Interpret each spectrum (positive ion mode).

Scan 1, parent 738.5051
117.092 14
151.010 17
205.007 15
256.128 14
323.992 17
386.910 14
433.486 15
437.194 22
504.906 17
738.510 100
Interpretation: The ion is best explained as C41H73NO8P+. Observed at 372 s.
Assigned peaks: 256.128 C9H23NO5P+ | 738.510 precursor

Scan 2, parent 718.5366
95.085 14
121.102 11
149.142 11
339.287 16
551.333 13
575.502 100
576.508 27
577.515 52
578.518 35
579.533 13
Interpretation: [M+H]+ of PE 34:1, C39H76NO8P (rule-based lipid annotation). Observed at 549 s.
Assigned peaks: 95.085 C7H11+ | 339.287 C21H39O3+ | 575.502 C37H67O4+ loss of C2H10NO4P | 577.515 C37H69O4+ loss of C2H8NO4P | 579.533 C37H71O4+ loss of C2H6NO4P

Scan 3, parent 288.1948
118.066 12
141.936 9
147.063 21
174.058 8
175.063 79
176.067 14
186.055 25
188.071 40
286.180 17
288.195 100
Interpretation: Composition C18H26NO2+; not identified further. Class: Quinolines and derivatives. Confidence 0.95. Observed at 595 s.
Assigned peaks: 188.071 C11H10NO2+ loss of C7H16 | 288.195 precursor

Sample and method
Species: Pseudomonas aeruginosa
Acquired on: maXis
Preparation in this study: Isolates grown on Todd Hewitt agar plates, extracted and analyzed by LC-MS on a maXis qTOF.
Study design: Clinical bacterial isolates from cystic fibrosis patients were grown on Todd Hewitt agar and profiled by LC-MS. Runs include isolates of several species plus blanks and mixed controls.
Run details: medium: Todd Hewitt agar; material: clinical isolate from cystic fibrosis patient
Study: CF Strains Todd Hewitt Agar
